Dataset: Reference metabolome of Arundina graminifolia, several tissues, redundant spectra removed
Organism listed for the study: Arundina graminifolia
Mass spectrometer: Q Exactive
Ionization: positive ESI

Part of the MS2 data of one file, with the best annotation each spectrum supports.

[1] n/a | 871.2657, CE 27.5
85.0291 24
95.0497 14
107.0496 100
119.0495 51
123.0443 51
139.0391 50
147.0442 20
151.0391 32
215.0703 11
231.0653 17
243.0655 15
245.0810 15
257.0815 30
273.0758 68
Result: The ion is C42H47O20+. Likely class: Flavonoids. (p = 0.98).
Peak assignments: m/z 85.0291 C4H5O2+ | m/z 95.0497 C6H7O+ | m/z 107.0496 C7H7O+ | m/z 119.0495 C8H7O+ | m/z 123.0443 C7H7O2+ | m/z 139.0391 C7H7O3+ | m/z 147.0442 C9H7O2+ | m/z 151.0391 C8H7O3+ | m/z 215.0703 C13H11O3+ | m/z 231.0653 C13H11O4+ | m/z 243.0655 C14H11O4+ | m/z 245.0810 C14H13O4+ | m/z 257.0815 C15H13O4+ | m/z 273.0758 C15H13O5+

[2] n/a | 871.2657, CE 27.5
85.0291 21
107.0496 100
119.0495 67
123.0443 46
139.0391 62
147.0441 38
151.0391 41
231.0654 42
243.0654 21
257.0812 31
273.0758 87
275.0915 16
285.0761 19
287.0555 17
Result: The ion is C42H47O20+. Likely class: Flavonoids. (p = 0.98).
Peak assignments: m/z 85.0291 C4H5O2+ | m/z 107.0496 C7H7O+ | m/z 119.0495 C8H7O+ | m/z 123.0443 C7H7O2+ | m/z 139.0391 C7H7O3+ | m/z 147.0441 C9H7O2+ | m/z 151.0391 C8H7O3+ | m/z 231.0654 C13H11O4+ | m/z 243.0654 C14H11O4+ | m/z 257.0812 C15H13O4+ | m/z 273.0758 C15H13O5+ | m/z 275.0915 C15H15O5+ | m/z 285.0761 C16H13O5+ | m/z 287.0555 C15H11O6+

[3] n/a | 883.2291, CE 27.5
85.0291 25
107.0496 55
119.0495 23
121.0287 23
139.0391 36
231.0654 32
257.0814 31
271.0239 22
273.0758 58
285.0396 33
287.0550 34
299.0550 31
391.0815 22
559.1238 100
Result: The ion is C42H43O21+. (p = 0.95).
Peak assignments: m/z 85.0291 C4H5O2+ | m/z 107.0496 C7H7O+ | m/z 119.0495 C8H7O+ | m/z 121.0287 C7H5O2+ | m/z 139.0391 C7H7O3+ | m/z 231.0654 C13H11O4+ | m/z 257.0814 C15H13O4+ | m/z 273.0758 C15H13O5+ | m/z 285.0396 C15H9O6+ | m/z 287.0550 C15H11O6+ | m/z 299.0550 C16H11O6+ | m/z 391.0815 C22H15O7+ | m/z 559.1238 C30H23O11+

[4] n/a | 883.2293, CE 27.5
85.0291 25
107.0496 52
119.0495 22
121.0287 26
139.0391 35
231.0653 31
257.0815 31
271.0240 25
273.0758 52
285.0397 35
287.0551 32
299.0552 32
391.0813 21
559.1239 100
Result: The ion is C42H43O21+. (p = 0.95).
Peak assignments: m/z 85.0291 C4H5O2+ | m/z 107.0496 C7H7O+ | m/z 119.0495 C8H7O+ | m/z 121.0287 C7H5O2+ | m/z 139.0391 C7H7O3+ | m/z 231.0653 C13H11O4+ | m/z 257.0815 C15H13O4+ | m/z 273.0758 C15H13O5+ | m/z 285.0397 C15H9O6+ | m/z 287.0551 C15H11O6+ | m/z 299.0552 C16H11O6+ | m/z 391.0813 C22H15O7+ | m/z 559.1239 C30H23O11+

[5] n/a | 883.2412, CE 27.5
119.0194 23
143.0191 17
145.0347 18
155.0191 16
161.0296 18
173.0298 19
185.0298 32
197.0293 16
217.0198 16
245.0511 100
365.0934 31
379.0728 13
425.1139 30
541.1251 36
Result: No confident match or formula.

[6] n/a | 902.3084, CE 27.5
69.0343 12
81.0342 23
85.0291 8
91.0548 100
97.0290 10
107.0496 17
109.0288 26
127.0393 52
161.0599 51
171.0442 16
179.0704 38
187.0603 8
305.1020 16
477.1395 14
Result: C43H52NO20+; most likely C43H48O20 as [M+NH4]+. No structure assigned. (p = 0.93).
Peak assignments: m/z 69.0343 C4H5O+ | m/z 81.0342 C5H5O+ | m/z 85.0291 C4H5O2+ | m/z 91.0548 C7H7+ | m/z 97.0290 C5H5O2+ | m/z 107.0496 C7H7O+ | m/z 109.0288 C6H5O2+ | m/z 127.0393 C6H7O3+ | m/z 161.0599 C10H9O2+ | m/z 171.0442 C11H7O2+ | m/z 179.0704 C10H11O3+ | m/z 187.0603 C8H11O5+ | m/z 305.1020 C16H17O6+ | m/z 477.1395 C23H25O11+

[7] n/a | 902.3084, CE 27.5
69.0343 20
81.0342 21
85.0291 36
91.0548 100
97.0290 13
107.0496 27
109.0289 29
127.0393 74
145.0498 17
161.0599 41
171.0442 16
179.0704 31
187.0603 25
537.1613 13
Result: C43H52NO20+; most likely C43H48O20 as [M+NH4]+. No structure assigned. (p = 0.93).
Peak assignments: m/z 69.0343 C4H5O+ | m/z 81.0342 C5H5O+ | m/z 85.0291 C4H5O2+ | m/z 91.0548 C7H7+ | m/z 97.0290 C5H5O2+ | m/z 107.0496 C7H7O+ | m/z 109.0289 C6H5O2+ | m/z 127.0393 C6H7O3+ | m/z 145.0498 C6H9O4+ | m/z 161.0599 C10H9O2+ | m/z 171.0442 C11H7O2+ | m/z 179.0704 C10H11O3+ | m/z 187.0603 C8H11O5+ | m/z 537.1613 C25H29O13+

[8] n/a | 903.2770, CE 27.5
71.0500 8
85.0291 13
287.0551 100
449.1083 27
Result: Level 2: C39H50O24 | [M+H]+ | CC1OC(OCC2OC(Oc3c(-c4ccc(O)cc4)oc4cc(OC5OC(CO)C(O)C(O)C5OC5OC(C)C(O)C(O)C5O)cc(O)c4c3=O)C(O)C(O)C2O)C(O)C(O)C1O Isomers are not excluded. Class: Flavonoids.
Peak assignments: m/z 71.0500 C4H7O+ | m/z 85.0291 C4H5O2+ | m/z 287.0551 C15H11O6+ | m/z 449.1083 C21H21O11+

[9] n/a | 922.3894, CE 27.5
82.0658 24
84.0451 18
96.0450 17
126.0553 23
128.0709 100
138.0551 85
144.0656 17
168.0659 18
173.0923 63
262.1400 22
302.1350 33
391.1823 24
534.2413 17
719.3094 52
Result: Tentative: (NAG)(anNAM)-AemA (C37H59N7O20, [M+H]+), C(=O)(O)C(CCC(=O)NC(CCCC(N)C(=O)O)C(=O)NC(C)C(=O)O)NC(=O)C(C)NC(=O)C(C)OC1C(NC(C)=O)C2OCC(O2)C1OC1OC(CO)C(O)C(O)C1NC(C)=O, or a close isomer. Belongs to Organic acids and derivatives > Carboxylic acids and derivatives.
Peak assignments: m/z 126.0553 C6H8NO2+ | m/z 128.0709 C6H10NO2+ | m/z 138.0551 C7H8NO2+ | m/z 144.0656 C6H10NO3+ | m/z 168.0659 C8H10NO3+ | m/z 173.0923 C7H13N2O3+ | m/z 262.1400 C10H20N3O5+ | m/z 302.1350 C12H20N3O6+

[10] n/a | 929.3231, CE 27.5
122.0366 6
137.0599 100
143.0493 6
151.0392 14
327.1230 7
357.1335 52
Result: Unassigned.

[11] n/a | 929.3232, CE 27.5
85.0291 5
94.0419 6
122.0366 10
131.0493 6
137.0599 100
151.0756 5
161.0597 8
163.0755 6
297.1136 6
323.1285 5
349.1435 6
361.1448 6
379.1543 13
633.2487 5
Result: No annotation.

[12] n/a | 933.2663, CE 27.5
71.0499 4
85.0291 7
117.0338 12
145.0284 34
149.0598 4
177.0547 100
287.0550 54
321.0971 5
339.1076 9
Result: The ion is C43H49O23+. Likely class: Flavonoids. (p = 1.00).
Peak assignments: m/z 71.0499 C4H7O+ | m/z 85.0291 C4H5O2+ | m/z 117.0338 C8H5O+ | m/z 145.0284 C9H5O2+ | m/z 149.0598 C9H9O2+ | m/z 177.0547 C10H9O3+ | m/z 287.0550 C15H11O6+ | m/z 321.0971 C16H17O7+ | m/z 339.1076 C16H19O8+

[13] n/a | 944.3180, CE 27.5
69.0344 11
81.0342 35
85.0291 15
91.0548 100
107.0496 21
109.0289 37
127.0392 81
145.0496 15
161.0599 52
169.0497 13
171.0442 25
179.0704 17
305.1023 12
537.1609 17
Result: C45H54NO21+; most likely C45H50O21 as [M+NH4]+. No structure assigned. (p = 0.90).
Peak assignments: m/z 69.0344 C4H5O+ | m/z 81.0342 C5H5O+ | m/z 85.0291 C4H5O2+ | m/z 91.0548 C7H7+ | m/z 107.0496 C7H7O+ | m/z 109.0289 C6H5O2+ | m/z 127.0392 C6H7O3+ | m/z 145.0496 C6H9O4+ | m/z 161.0599 C10H9O2+ | m/z 169.0497 C8H9O4+ | m/z 171.0442 C11H7O2+ | m/z 179.0704 C10H11O3+ | m/z 305.1023 C16H17O6+ | m/z 537.1609 C25H29O13+

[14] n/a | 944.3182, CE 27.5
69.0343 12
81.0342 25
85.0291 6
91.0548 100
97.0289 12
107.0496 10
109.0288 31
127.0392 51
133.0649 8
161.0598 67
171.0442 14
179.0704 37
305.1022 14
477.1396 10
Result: C45H54NO21+; most likely C45H50O21 as [M+NH4]+. No structure assigned. (p = 0.90).
Peak assignments: m/z 69.0343 C4H5O+ | m/z 81.0342 C5H5O+ | m/z 85.0291 C4H5O2+ | m/z 91.0548 C7H7+ | m/z 97.0289 C5H5O2+ | m/z 107.0496 C7H7O+ | m/z 109.0288 C6H5O2+ | m/z 127.0392 C6H7O3+ | m/z 133.0649 C9H9O+ | m/z 161.0598 C10H9O2+ | m/z 171.0442 C11H7O2+ | m/z 179.0704 C10H11O3+ | m/z 305.1022 C16H17O6+ | m/z 477.1396 C23H25O11+

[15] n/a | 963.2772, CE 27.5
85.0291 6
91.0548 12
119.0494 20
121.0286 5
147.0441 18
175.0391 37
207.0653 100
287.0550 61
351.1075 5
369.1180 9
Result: The ion is C44H51O24+. Likely class: Flavonoids. (p = 1.00).
Peak assignments: m/z 85.0291 C4H5O2+ | m/z 91.0548 C7H7+ | m/z 119.0494 C8H7O+ | m/z 121.0286 C7H5O2+ | m/z 147.0441 C9H7O2+ | m/z 175.0391 C10H7O3+ | m/z 207.0653 C11H11O4+ | m/z 287.0550 C15H11O6+ | m/z 351.1075 C17H19O8+ | m/z 369.1180 C17H21O9+

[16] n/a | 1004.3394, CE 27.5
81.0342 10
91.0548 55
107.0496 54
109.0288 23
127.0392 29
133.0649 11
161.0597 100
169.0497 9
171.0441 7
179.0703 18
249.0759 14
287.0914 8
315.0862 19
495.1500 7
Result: C47H58NO23+; most likely C47H54O23 as [M+NH4]+. No structure assigned. Likely class: Carboxylic acids and derivatives. (p = 0.97).
Peak assignments: m/z 81.0342 C5H5O+ | m/z 91.0548 C7H7+ | m/z 107.0496 C7H7O+ | m/z 109.0288 C6H5O2+ | m/z 127.0392 C6H7O3+ | m/z 133.0649 C9H9O+ | m/z 161.0597 C10H9O2+ | m/z 169.0497 C8H9O4+ | m/z 171.0441 C11H7O2+ | m/z 179.0703 C10H11O3+ | m/z 249.0759 C13H13O5+ | m/z 287.0914 C16H15O5+ | m/z 315.0862 C17H15O6+ | m/z 495.1500 C23H27O12+

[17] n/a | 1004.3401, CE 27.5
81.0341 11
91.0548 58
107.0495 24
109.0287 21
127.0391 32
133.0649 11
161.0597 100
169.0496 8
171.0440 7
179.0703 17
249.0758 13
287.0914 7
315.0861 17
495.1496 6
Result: C47H58NO23+; most likely C47H54O23 as [M+NH4]+. No structure assigned. Likely class: Carboxylic acids and derivatives. (p = 0.97).
Peak assignments: m/z 81.0341 C5H5O+ | m/z 91.0548 C7H7+ | m/z 107.0495 C7H7O+ | m/z 109.0287 C6H5O2+ | m/z 127.0391 C6H7O3+ | m/z 133.0649 C9H9O+ | m/z 161.0597 C10H9O2+ | m/z 169.0496 C8H9O4+ | m/z 171.0440 C11H7O2+ | m/z 179.0703 C10H11O3+ | m/z 249.0758 C13H13O5+ | m/z 287.0914 C16H15O5+ | m/z 495.1496 C23H27O12+

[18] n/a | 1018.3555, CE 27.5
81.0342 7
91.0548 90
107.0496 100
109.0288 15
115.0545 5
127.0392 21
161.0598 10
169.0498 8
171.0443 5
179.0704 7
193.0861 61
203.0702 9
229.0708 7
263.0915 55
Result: C48H60NO23+; most likely C48H56O23 as [M+NH4]+. No structure assigned. (p = 0.98).
Peak assignments: m/z 81.0342 C5H5O+ | m/z 91.0548 C7H7+ | m/z 107.0496 C7H7O+ | m/z 109.0288 C6H5O2+ | m/z 115.0545 C9H7+ | m/z 127.0392 C6H7O3+ | m/z 161.0598 C10H9O2+ | m/z 169.0498 C8H9O4+ | m/z 171.0443 C11H7O2+ | m/z 179.0704 C10H11O3+ | m/z 193.0861 C11H13O3+ | m/z 203.0702 C12H11O3+ | m/z 229.0708 C10H13O6+ | m/z 263.0915 C14H15O5+

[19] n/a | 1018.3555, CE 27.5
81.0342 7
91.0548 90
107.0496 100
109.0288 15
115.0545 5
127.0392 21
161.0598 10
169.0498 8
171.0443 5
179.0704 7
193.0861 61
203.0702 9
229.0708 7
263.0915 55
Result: C48H60NO23+; most likely C48H56O23 as [M+NH4]+. No structure assigned. (p = 0.98).
Peak assignments: m/z 81.0342 C5H5O+ | m/z 91.0548 C7H7+ | m/z 107.0496 C7H7O+ | m/z 109.0288 C6H5O2+ | m/z 115.0545 C9H7+ | m/z 127.0392 C6H7O3+ | m/z 161.0598 C10H9O2+ | m/z 169.0498 C8H9O4+ | m/z 171.0443 C11H7O2+ | m/z 179.0704 C10H11O3+ | m/z 193.0861 C11H13O3+ | m/z 203.0702 C12H11O3+ | m/z 229.0708 C10H13O6+ | m/z 263.0915 C14H15O5+

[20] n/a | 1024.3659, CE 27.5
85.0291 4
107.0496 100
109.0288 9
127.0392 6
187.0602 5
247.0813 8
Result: C47H62NO24+; most likely C47H58O24 as [M+NH4]+. No structure assigned. Likely class: Organooxygen compounds. (p = 0.91).
Peak assignments: m/z 85.0291 C4H5O2+ | m/z 107.0496 C7H7O+ | m/z 109.0288 C6H5O2+ | m/z 127.0392 C6H7O3+ | m/z 187.0602 C8H11O5+ | m/z 247.0813 C10H15O7+
Ranked candidates for C47H58O24 [M+NH4]+: CC(=O)OCC1OC(OC(CC(=O)OCc2ccc(OC3OC(CO)C(O)C(O)C3O)cc2)(Cc2ccccc2)C(=O)OCc2ccc(OC3OC(CO)C(O)C(O)C3O)cc2)C(OC(C)=O)C(O)C1O (9%) | CC(=O)OCC1OC(OC(CC(=O)OCc2ccc(OC3OC(CO)C(O)C(O)C3O)cc2)(Cc2ccccc2)C(=O)OCc2ccc(OC3OC(CO)C(O)C(O)C3O)cc2)C(O)C(OC(C)=O)C1O (in silico) (5%) | not listed (86%)
